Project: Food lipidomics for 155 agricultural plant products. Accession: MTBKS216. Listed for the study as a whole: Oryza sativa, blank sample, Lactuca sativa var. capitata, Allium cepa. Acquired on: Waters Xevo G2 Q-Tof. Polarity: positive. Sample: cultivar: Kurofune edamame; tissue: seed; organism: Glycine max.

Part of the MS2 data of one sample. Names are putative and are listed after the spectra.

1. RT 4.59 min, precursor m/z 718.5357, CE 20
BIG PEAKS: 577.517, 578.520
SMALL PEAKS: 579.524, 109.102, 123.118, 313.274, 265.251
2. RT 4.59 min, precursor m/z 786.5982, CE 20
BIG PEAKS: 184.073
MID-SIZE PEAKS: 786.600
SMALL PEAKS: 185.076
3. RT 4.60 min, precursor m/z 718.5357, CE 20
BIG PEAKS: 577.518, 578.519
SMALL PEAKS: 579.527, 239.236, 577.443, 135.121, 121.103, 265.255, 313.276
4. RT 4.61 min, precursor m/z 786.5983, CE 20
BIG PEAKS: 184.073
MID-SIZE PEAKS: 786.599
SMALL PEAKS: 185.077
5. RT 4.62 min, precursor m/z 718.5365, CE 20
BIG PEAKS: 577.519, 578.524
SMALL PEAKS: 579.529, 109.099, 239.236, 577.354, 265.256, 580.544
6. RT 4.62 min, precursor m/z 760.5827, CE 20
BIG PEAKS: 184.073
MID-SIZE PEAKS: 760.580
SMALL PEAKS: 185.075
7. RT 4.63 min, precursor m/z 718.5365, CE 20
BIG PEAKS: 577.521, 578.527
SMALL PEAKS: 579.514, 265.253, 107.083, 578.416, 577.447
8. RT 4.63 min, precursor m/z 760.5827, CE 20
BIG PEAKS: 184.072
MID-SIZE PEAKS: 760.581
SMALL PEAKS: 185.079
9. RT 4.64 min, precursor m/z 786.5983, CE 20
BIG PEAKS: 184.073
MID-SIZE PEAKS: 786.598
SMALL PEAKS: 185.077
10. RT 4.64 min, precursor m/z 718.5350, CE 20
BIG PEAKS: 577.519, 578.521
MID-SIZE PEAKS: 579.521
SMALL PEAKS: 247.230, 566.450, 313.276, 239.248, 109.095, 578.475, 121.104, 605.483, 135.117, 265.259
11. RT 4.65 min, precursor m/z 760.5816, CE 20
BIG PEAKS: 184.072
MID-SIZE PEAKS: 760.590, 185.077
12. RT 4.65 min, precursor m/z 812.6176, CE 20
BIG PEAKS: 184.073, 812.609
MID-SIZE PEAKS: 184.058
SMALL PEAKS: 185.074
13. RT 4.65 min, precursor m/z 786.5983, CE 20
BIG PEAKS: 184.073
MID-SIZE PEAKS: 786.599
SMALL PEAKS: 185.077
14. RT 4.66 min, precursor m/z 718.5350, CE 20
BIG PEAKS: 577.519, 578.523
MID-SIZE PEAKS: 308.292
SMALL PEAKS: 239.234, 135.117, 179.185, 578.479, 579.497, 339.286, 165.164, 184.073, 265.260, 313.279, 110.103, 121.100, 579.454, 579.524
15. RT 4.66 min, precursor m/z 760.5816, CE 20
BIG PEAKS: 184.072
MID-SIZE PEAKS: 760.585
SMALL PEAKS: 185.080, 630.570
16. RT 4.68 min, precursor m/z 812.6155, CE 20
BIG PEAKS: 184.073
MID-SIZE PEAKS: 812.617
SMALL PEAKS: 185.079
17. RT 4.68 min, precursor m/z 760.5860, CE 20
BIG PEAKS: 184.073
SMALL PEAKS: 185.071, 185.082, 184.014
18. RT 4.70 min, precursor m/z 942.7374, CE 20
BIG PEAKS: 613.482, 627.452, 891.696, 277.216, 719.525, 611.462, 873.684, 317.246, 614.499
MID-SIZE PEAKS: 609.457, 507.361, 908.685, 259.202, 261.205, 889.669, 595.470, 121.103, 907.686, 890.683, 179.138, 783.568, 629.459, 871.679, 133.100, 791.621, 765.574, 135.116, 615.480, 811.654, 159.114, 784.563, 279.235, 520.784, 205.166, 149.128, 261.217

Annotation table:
1 (718.5357): [M+H]+ of PE 34:1, C39H76NO8P (rule-based lipid annotation).
Fragment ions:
109.102: C8H13+
577.517: C37H69O4+
2 (786.5982): The ion is C44H85NO8P+.
Fragment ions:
184.073: C5H15NO4P+
786.600: C44H85NO8P+ (precursor)
3 (718.5357): Level 3: PE 34:1 | C39H76NO8P | [M+H]+.
Fragment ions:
577.518: C37H69O4+
4 (786.5983): The ion is C44H85NO8P+.
Fragment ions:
184.073: C5H15NO4P+
786.599: C44H85NO8P+ (precursor)
5 (718.5365): phosphatidylethanolamine; PE 34:1; C39H76NO8P; [M+H]+.
Fragment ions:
577.519: C37H69O4+
6 (760.5827): PC 34:1, C42H82NO8P, [M+H]+; phosphatidylcholine by its class-specific fragments. Sum composition; the individual chains are not resolved.
Fragment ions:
184.073: C5H15NO4P+
760.580: C42H83NO8P+ (precursor)
7 (718.5365): phosphatidylethanolamine; PE 34:1; C39H76NO8P; [M+H]+. Sum composition; the individual chains are not resolved.
Fragment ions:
577.521: C37H69O4+
8 (760.5827): The ion is C42H83NO8P+.
Fragment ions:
184.072: C9H12O4+•
760.581: C42H83NO8P+ (precursor)
9 (786.5983): The ion is C44H85NO8P+. (p = 0.91).
Fragment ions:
184.073: C5H15NO4P+
786.598: C44H85NO8P+ (precursor)
10 (718.5350): [M+H]+ of PE 34:1, C39H76NO8P (rule-based lipid annotation).
Fragment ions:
577.519: C37H69O4+
11 (760.5816): Lipid: PC 34:1 (C42H82NO8P, [M+H]+).
Fragment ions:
184.072: C5H15NO4P+
760.590: C42H83NO8P+ (precursor)
12 (812.6176): [M+H]+ of PC 38:3, C46H86NO8P (rule-based lipid annotation). Only the total of carbons and double bonds is known.
Fragment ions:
184.073: C5H15NO4P+
812.609: C46H87NO8P+ (precursor)
13 (786.5983): The ion is C44H85NO8P+.
Fragment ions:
184.073: C5H15NO4P+
786.599: C44H85NO8P+ (precursor)
14 (718.5350): phosphatidylethanolamine; PE 34:1; C39H76NO8P; [M+H]+. Sum composition; the individual chains are not resolved.
Fragment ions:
135.117: C10H15+
577.519: C37H69O4+
15 (760.5816): Lipid: PC 34:1 (C42H82NO8P, [M+H]+).
Fragment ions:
184.072: C9H12O4+•
185.080: C9H13O4+
760.585: C42H83NO8P+ (precursor)
16 (812.6155): [M+H]+ of PC 38:3, C46H86NO8P. (p = 0.99).
Fragment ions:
184.073: C5H15NO4P+
812.617: C46H87NO8P+ (precursor)
17 (760.5860): Level 3: PC 34:1 | C42H82NO8P | [M+H]+. Sum composition; the individual chains are not resolved.
Fragment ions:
184.073: C5H15NO4P+
18 (942.7374): The ion is C57H100NO9+. Likely class: Glycerolipids. (p = 0.99).
Fragment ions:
133.100: C10H13+
135.116: C10H15+
261.205: C14H29O4+
277.216: C18H29O2+
317.246: C21H33O2+
507.361: C37H47O+
595.470: C39H63O4+
609.457: C35H63NO7+•
613.482: C39H65O5+
614.499: C35H68NO7+
615.480: C35H67O8+
627.452: C38H61NO6+•
629.459: C35H65O9+
765.574: C44H79NO9+•
783.568: C47H77NO8+•
811.654: C47H89NO9+•
871.679: C57H91O6+ (loss of H9NO3)
873.684: C53H93O9+ (loss of C4H7N)
890.683: C56H92NO7+ (loss of CH8O2)
891.696: C56H93NO7+•
